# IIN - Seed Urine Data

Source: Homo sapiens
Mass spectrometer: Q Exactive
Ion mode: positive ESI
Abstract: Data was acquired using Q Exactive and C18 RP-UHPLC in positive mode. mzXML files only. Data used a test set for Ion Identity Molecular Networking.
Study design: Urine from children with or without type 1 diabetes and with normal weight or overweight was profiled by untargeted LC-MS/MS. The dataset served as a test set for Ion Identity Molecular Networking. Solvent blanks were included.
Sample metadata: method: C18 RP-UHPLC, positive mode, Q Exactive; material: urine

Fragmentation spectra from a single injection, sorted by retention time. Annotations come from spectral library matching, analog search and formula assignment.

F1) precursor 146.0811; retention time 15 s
large: 84.0444	100.0756 [C5H10NO+]	104.0705 [C4H10NO2+]	130.0498	146.0811 [C6H12NO3+ precursor]
small: 56.0499	81.0336	82.0652 [C5H8N+]	83.0493	84.0808	86.0601 [C4H8NO+]	86.0965	87.0440 [C4H7O2+]	88.0393	101.0709	101.0788	102.0550	105.0739	110.0600	111.0440	114.0662	119.0300	128.0706 [C6H10NO2+]	129.0549	129.0658	130.0862
-> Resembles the [M+H]+ spectrum of 4-hydroxyproline (O=C(O)C1CC(O)CN1, m/z 132.0655); the precursor differs by +CH2. That gives C6H11NO3 ([M+H]+). The link is tentative.

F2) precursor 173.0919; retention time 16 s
large: 70.0654 [C4H8N+]	95.0603 [C5H7N2+]	116.0705 [C5H10NO2+]	173.0920 [C7H13N2O3+ precursor]
small: 57.0451	60.0560	60.0812 [C3H10N+]	71.0606	81.0448 [C4H5N2+]	86.0602	87.0441 [C4H7O2+]	98.0572	98.9190	104.0705	108.0420	109.0760 [C6H9N2+]	111.0554	112.8956	114.0549 [C5H8NO2+]	114.0661	114.8930	117.0739	125.0709 [C6H9N2O+]	127.0866 [C6H11N2O+]	128.1069	137.0709 [C7H9N2O+]	155.0814 [C7H11N2O2+]	156.1020
-> C7H13N2O3+; most likely C7H12N2O3 as [M+H]+. No structure assigned. Likely class: Carboxylic acids and derivatives. Confidence 0.98.
Chance of each structure for C7H12N2O3 [M+H]+: Glycyl-L-proline, NCC(=O)N1CCCC1C(=O)O (0.47) | not listed (0.53)

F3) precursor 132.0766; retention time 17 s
large: 90.0549 [C3H8NO2+]	132.0766 [C4H10N3O2+ precursor]
small: 58.0655	59.0733	61.0400	72.0446	72.0810	86.0601	86.0964	87.0553	91.0580	114.0661	114.0913	115.0501	118.0461
-> The ion is C4H10N3O2+. Confidence 1.00.

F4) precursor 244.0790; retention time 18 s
large: 70.0654 [C4H8N+]	84.0444 [C4H6NO+]	86.0600 [C4H8NO+]	114.0662	132.0653 [C5H10NO3+]	132.0765	244.0788 [C8H15NNaO6+ precursor]
small: 60.0811 [C3H10N+]	76.0758 [C3H10NO+]	84.0808 [C5H10N+]	90.0549 [C3H8NO2+]	100.0755 [C5H10NO+]	112.0504	114.0915 [C6H12NO+]	116.0704 [C5H10NO2+]	128.0815	129.0657	130.0863 [C6H12NO2+]	131.1178	132.1022 [C6H14NO2+]	141.0480	163.0493	198.1241	200.9940	202.0491	203.0516 [C6H12NaO6+]	219.0049	226.0682 [C8H13NNaO5+]
-> C8H15NNaO6+; most likely C8H15NO6 as [M+Na]+. No structure assigned. Confidence 0.92.
Chance of each structure for C8H15NO6 [M+Na]+: N-acetylglucosamine, CC(=O)NC1C(O)OC(CO)C(O)C1O (0.06) | N-Acetyl-D-Mannosamine, CC(=O)NC(C=O)C(O)C(O)C(O)CO (0.05) | not listed (0.89)

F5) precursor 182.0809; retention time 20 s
large: 119.0490 [C8H7O+]	123.0439 [C7H7O2+]	136.0756 [C8H10NO+]	165.0545 [C9H9O3+]
small: 69.0337 [C4H5O+]	87.0440 [C4H7O2+]	91.0541 [C7H7+]	95.0490	96.0443 [C5H6NO+]	106.0368	109.0759	118.0650	122.0599	124.0474	133.0317	135.0551	137.0791	146.0599	147.0439 [C9H7O2+]	148.0473	164.0703	166.0581	182.0808 [C9H12NO3+ precursor]
-> The ion is C9H12NO3+. Likely class: Carboxylic acids and derivatives. Confidence 1.00.

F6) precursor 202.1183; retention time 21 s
large: 70.0654 [C4H8N+]	71.0494 [C4H7O+]	71.0606 [C3H7N2+]	100.0756 [C5H10NO+]	202.1189 [C8H16N3O3+ precursor]
small: 84.0808 [C5H10N+]	88.0757 [C4H10NO+]	88.0869 [C3H10N3+]	102.0914	113.0708	114.0549 [C5H8NO2+]	114.0663	115.0389 [C5H7O3+]	115.0864	116.0705 [C5H10NO2+]	125.1072	126.0913 [C7H12NO+]	132.0654 [C5H10NO3+]	140.1070	140.1183 [C7H14N3+]	142.0862	143.1179	156.1134	157.0762	158.1287 [C7H16N3O+]	172.1077 [C7H14N3O2+]	174.1239	184.1332
-> The ion is C8H16N3O3+. Confidence 1.00.
Chance of each structure for C8H15N3O3 [M+H]+: 5-(3,3'-dimethylguanidino)-2-oxopentanoate, CN=C(NC)NCCCC(=O)C(=O)O (0.26) | 2-Oxo-5-(3,3-dimethylguanidine-1-yl)pentanoic acid, CN(C)C(N)=NCCCC(=O)C(=O)O (0.16) | not listed (0.58)

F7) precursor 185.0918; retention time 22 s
large: 107.0603 [C6H7N2+]	121.0759 [C7H9N2+]	149.0708 [C8H9N2O+]	167.0813 [C8H11N2O2+]	185.0918 [C8H13N2O3+ precursor]
small: 61.0288 [C2H5O2+]	70.0653	82.0651	86.0599	95.0603 [C5H7N2+]	111.0551	119.0603 [C7H7N2+]	122.0598	123.0551 [C6H7N2O+]	125.1072	126.0912 [C7H12NO+]	128.0704 [C6H10NO2+]	131.0603 [C8H7N2+]	137.0707 [C7H9N2O+]	138.0549 [C7H8NO2+]	140.0705 [C7H10NO2+]	140.1068	148.0390	150.0745	156.1131	158.0810 [C7H12NO3+]	166.0497	166.0860
-> C8H13N2O3+; most likely C8H12N2O3 as [M+H]+. No structure assigned. Confidence 0.92.
Chance of each structure for C8H12N2O3 [M+H]+: 4-pyrazin-2-ylbutane-1,2,3-triol, OCC(O)C(O)Cc1cnccn1 (0.18) | 3-[3-(hydroxymethyl)pyrazin-2-yl]propane-1,2-diol, OCc1nccnc1CC(O)CO (0.18) | not listed (0.64)

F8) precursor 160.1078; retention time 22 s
large: 86.0964 [C5H12N+]	98.0600 [C5H8NO+]	100.0756 [C5H10NO+]	101.0596 [C5H9O2+]	142.0862	142.1225	160.1079 [C6H14N3O2+ precursor]
small: 55.0547 [C4H7+]	57.0339 [C3H5O+]	58.0655 [C3H8N+]	59.0733	60.0560	60.0812 [C3H10N+]	70.0653 [C4H8N+]	72.0810 [C4H10N+]	83.0491 [C5H7O+]	86.0601 [C4H8NO+]	87.0440 [C4H7O2+]	87.0997	96.0807	99.0633	104.0704 [C4H10NO2+]	114.0913	114.1276	118.0861 [C5H12NO2+]	124.0756	125.0595	143.1263
-> C6H14N3O2+; most likely C6H13N3O2 as [M+H]+. No structure assigned. Confidence 0.94.
Chance of each structure for C6H13N3O2 [M+H]+: delta-guanidinovaleric acid, N=C(N)NCCCCC(=O)O (0.14) | not listed (0.86)

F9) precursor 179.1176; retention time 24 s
large: 105.0334 [C7H5O+]	179.1177 [C10H15N2O+ precursor]
small: 71.0493	87.0440	92.0163	95.0490	110.0270	124.0416	132.0806 [C9H10N+]	133.0757	134.0599	136.0753	136.0867	161.1072	162.0762	162.0911 [C10H12NO+]
-> The ion is C10H15N2O+. Likely class: Benzene and substituted derivatives. Confidence 1.00.

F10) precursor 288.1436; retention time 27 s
large: 85.0285 [C4H5O2+]	127.0389 [C6H7O3+]	288.1437 [C13H22NO6+ precursor]
small: 60.0812 [C3H10N+]	70.0654	81.0336	84.0445	84.0808 [C5H10N+]	86.0317	99.0440 [C5H7O2+]	103.0388	109.0283	112.0504	113.0534	114.0661	116.0705	126.0547	128.0704 [C6H10NO2+]	144.1019 [C7H14NO2+]	145.0495 [C6H9O4+]	152.0316	154.0611	155.0650	180.9952	210.0480	211.0599	227.1025	229.0705 [C10H13O6+]
-> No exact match. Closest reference: CAR 5:1 ([M]+ 244.1543), shifted by +43.9898 (+CO2). That gives C13H22NO6+. The link is tentative.

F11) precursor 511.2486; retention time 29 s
large: 70.0654 [C4H8N+]	127.0864 [C6H11N2O+]	132.0655 [C5H10NO3+]	154.0609 [C6H8N3O2+]	155.0813 [C7H11N2O2+]	187.1077 [C8H15N2O3+]	229.1179 [C10H17N2O4+]
small: 86.0597 [C4H8NO+]	107.0489 [C7H7O+]	112.0508 [C4H6N3O+]	114.0663 [C4H8N3O+]	116.0706	120.0808 [C8H10N+]	127.0389 [C6H7O3+]	151.0609	166.0858 [C9H12NO2+]	173.0435 [C7H9O5+]	176.0429	230.0979	230.1205	249.0845	250.1188	268.1290 [C12H18N3O4+]	279.1340	301.1152	325.1492 [C14H21N4O5+]	357.1770 [C15H25N4O6+]	511.2486 [C22H35N6O8+ precursor]
-> C22H35N6O8+; most likely C22H34N6O8 as [M+H]+. No structure assigned. Confidence 0.93.
Chance of each structure for C22H34N6O8 [M+H]+: CC(NC(=O)C1CCCN1C(=O)CN)C(=O)NCC(=O)N1CCCC1C(=O)N1CC(O)CC1C(=O)O (in silico) (0.11) | not listed (0.89)

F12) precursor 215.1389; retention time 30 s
large: 72.0810 [C4H10N+]	116.0705 [C5H10NO2+]
small: 55.0547 [C4H7+]	70.0654 [C4H8N+]	86.0602	86.0964 [C5H12N+]	87.0263	87.0441	98.0600	102.0548	124.0757	125.0471	125.0708 [C6H9N2O+]	128.0703	128.0814	137.0706	139.0024	140.0060	156.0652	168.0292	169.0608	170.0811 [C8H12NO3+]	179.0820	196.1330	197.0741	197.0920	198.0761	215.1386 [C10H19N2O3+ precursor]
-> [M+H]+ of C10H18N2O3. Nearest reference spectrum Valylproline, N1(C(=O)C(N)C(C)C)CCCC1C(=O)O; the fit is partial, so an isomer is as likely. (Organic acids and derivatives / Carboxylic acids and derivatives)

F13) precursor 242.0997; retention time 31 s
large: 242.0995 [C9H17NNaO5+ precursor]
small: 58.0656 [C3H8N+]	70.0653 [C4H8N+]	84.0808 [C5H10N+]	110.0346	112.0368 [C3H7NNaO2+]	114.0661	121.0760	128.0454	128.1066 [C7H14NO+]	139.0502	151.0364 [C6H8NaO3+]	153.0522 [C6H10NaO3+]	161.1073	163.0864	171.0626 [C6H12NaO4+]	178.0861	194.0788 [C8H13NNaO3+]	196.0950 [C8H15NNaO3+]	197.1648	198.9964	205.0978	207.1133	223.1075	224.0891 [C9H15NNaO4+]	225.0634	225.0888	225.1236
-> C9H17NNaO5+; most likely C9H17NO5 as [M+Na]+. No structure assigned. Confidence 0.98.
Chance of each structure for C9H17NO5 [M+Na]+: pantothenic acid, CC(C)(CO)C(O)C(=O)NCCC(=O)O (0.23) | not listed (0.77)

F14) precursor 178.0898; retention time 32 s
large: 114.0913 [C6H12NO+]
small: 55.0547	61.0110	71.0493	75.0265	90.0371 [C3H8NS+]	101.0596 [C5H9O2+]	108.0477 [C3H10NOS+]	115.0946	132.0807	133.0316 [C5H9O2S+]	136.0757	160.0760	161.0629 [C7H13O2S+]	161.1072
-> C7H16NO2S+; most likely C7H15NO2S as [M+H]+. No structure assigned. Confidence 0.97.

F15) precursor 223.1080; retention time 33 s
large: 120.0807 [C8H10N+]
small: 61.0400	81.0700	84.0808	90.0549	95.0854	103.0389	114.0662	114.0913 [C6H12NO+]	117.0369	121.0841	123.0804 [C8H11O+]	131.0685	133.0481	139.0501	141.0909	158.0796	159.0635	163.0026	163.0423	165.0548	175.0865	176.0901	177.0908	178.0884	194.0925	206.1171	223.1087 [C11H15N2O3+ precursor]
-> C11H15N2O3+; most likely C11H14N2O3 as [M+H]+. No structure assigned. Likely class: Carboxylic acids and derivatives. Confidence 0.91.

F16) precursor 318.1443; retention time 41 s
large: 86.0965 [C5H12N+]	110.0712 [C5H8N3+]	121.0647 [C8H9O+]	152.0817 [C7H10N3O+]	198.0872 [C8H12N3O3+]	201.1232
small: 60.0812 [C3H10N+]	69.0701 [C5H9+]	71.0495	81.0337	85.0285 [C4H5O2+]	93.0698	97.0648 [C6H9O+]	115.0753 [C6H11O2+]	132.1018 [C6H14NO2+]	139.0751 [C8H11O2+]	141.0653 [C6H9N2O2+]	143.1178	144.1019	155.1177	156.0767 [C6H10N3O2+]	157.0864 [C8H13O3+]	159.0764 [C6H11N2O3+]	180.0766 [C8H10N3O2+]	187.0714 [C7H11N2O4+]	199.0904	229.1178	241.1074
-> C16H20N3O4+; most likely C16H19N3O4 as [M+H]+. No structure assigned. Confidence 0.86.

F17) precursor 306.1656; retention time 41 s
large: 60.0448 [C2H6NO+]	86.0964 [C5H12N+]	87.0996	102.0548 [C4H8NO2+]	129.0546 [C6H9O3+]	129.0657 [C5H9N2O2+]	132.1018 [C6H14NO2+]	147.0762 [C5H11N2O3+]	175.0714 [C6H11N2O4+]	219.1340 [C9H19N2O4+]
small: 70.0290 [C3H4NO+]	84.0444 [C4H6NO+]	98.0599 [C5H8NO+]	104.0526	127.0499 [C5H7N2O2+]	128.0537	130.0580	133.1053	143.1176 [C7H15N2O+]	144.1216	145.0606 [C5H9N2O3+]	146.0639	157.0609 [C6H9N2O3+]	173.0558 [C6H9N2O4+]	173.1284 [C8H17N2O2+]	174.0588	203.0220	241.1377
-> C12H24N3O6+; most likely C12H23N3O6 as [M+H]+. No structure assigned. Likely class: Polypeptides. Confidence 0.94.
Chance of each structure for C12H23N3O6 [M+H]+: Ser-Ser-Leu, CC(C)CC(NC(=O)C(CO)NC(=O)C(N)CO)C(=O)O (0.49) | Ser-Ser-Ile, CCC(C)C(NC(=O)C(CO)NC(=O)C(N)CO)C(=O)O (0.10) | not listed (0.41)

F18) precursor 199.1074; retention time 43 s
large: 121.0759 [C7H9N2+]	135.0805	135.0917 [C8H11N2+]	154.0861 [C8H12NO2+]	163.0867 [C9H11N2O+]	181.0977 [C9H13N2O2+]	199.1082 [C9H15N2O3+ precursor]
small: 70.0654 [C4H8N+]	74.0966 [C4H12N+]	93.0699 [C7H9+]	107.0854 [C8H11+]	109.0648 [C7H9O+]	110.0714	114.0662	116.9972	126.0914 [C7H12NO+]	132.0443 [C8H6NO+]	133.0757 [C8H9N2+]	135.0074	138.0913 [C8H12NO+]	140.0707 [C7H10NO2+]	141.0377	151.0867 [C8H11N2O+]	152.0821	153.0908	153.1384	171.0873	180.1012
-> Best ion formula, uncertain: C9H15N2O3+. Confidence 0.63.

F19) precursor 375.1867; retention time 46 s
large: 114.0662 [C4H8N3O+]	133.0606 [C4H9N2O3+]
small: 61.0401	70.0291	70.0654	84.0447 [C4H6NO+]	86.0963 [C5H12N+]	87.0555	98.0600	102.0550	115.0698	129.0658 [C5H9N2O2+]	130.0504 [C5H8NO3+]	132.0651	132.1020 [C6H14NO2+]	137.0598 [C8H9O2+]	149.0602 [C9H9O2+]	152.1072	165.0555	180.0630	183.0652	198.0850	198.1117 [C10H16NO3+]	215.1391 [C10H19N2O3+]	217.0822 [C8H13N2O5+]	218.9703	243.1342 [C11H19N2O4+]	244.0931 [C9H14N3O5+]
-> C15H27N4O7+; most likely C15H26N4O7 as [M+H]+. No structure assigned. Confidence 0.92.

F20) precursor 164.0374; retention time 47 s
large: 76.0217 [C2H6NS+]	122.0269 [C3H8NO2S+]
small: 58.9954 [C2H3S+]	69.0338	84.9597	85.0284	86.9899 [C3H3OS+]	87.0442	100.0756	102.9703	105.0005 [C3H5O2S+]	105.0701	116.9967	118.0319 [C4H8NOS+]	118.0649	119.0164	119.0853	120.0806	122.0601	123.0438	135.0076	136.0756	137.0959	141.0250	146.0602	146.0810	147.0472	164.0404
-> Formula C5H9NO3S, ion [M+H]+. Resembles N-acetyl-l-cysteine (CC(=O)NC(CS)C(=O)O) but not peak for peak; possibly an isomer. Class: Organic acids and derivatives > Carboxylic acids and derivatives.

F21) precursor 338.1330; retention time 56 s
large: 120.0807 [C8H10N+]	127.0753 [C7H11O2+]	162.0549 [C9H8NO2+]	235.1076 [C12H15N2O3+]	255.0286
small: 70.0291 [C3H4NO+]	74.0238	81.0702 [C6H9+]	85.0649 [C5H9O+]	109.0646 [C7H9O+]	114.0662 [C4H8N3O+]	130.0652 [C9H8N+]	132.0806	136.0617	166.0861 [C9H12NO2+]	176.0703 [C10H10NO2+]	188.0703	189.1022 [C11H13N2O+]	193.0279	211.0390 [C13H7O3+]	217.0970 [C12H13N2O2+]	218.0814 [C12H12NO3+]	223.1076 [C11H15N2O3+]	236.1112	237.0180	263.1016 [C13H15N2O4+]	279.0388	297.0500
-> C15H20N3O6+; most likely C15H19N3O6 as [M+H]+. No structure assigned. Confidence 0.98.
Chance of each structure for C15H19N3O6 [M+H]+: Asp-Phe-Gly, NC(CC(=O)O)C(=O)NC(Cc1ccccc1)C(=O)NCC(=O)O (0.09) | NC(CC(=O)NC(Cc1ccccc1)C(=O)NCC(=O)O)C(=O)O (in silico) (0.04) | not listed (0.87)

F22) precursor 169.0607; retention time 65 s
large: 152.0342 [C7H6NO3+]
small: 70.0654	79.0544	81.0700	95.0128 [C5H3O2+]	95.0491 [C6H7O+]	95.0855	98.0600	100.0758	105.0699	108.0444 [C6H6NO+]	109.0647	109.0760	111.0438	114.0662	123.0551	123.0802	124.0394	124.0756	124.0867	125.0595	126.0549 [C6H8NO2+]	147.0250	151.0752	151.0866	152.0687	153.0374	169.0610 [C7H9N2O3+ precursor]
-> C7H9N2O3+; most likely C7H8N2O3 as [M+H]+. No structure assigned. Confidence 0.82.
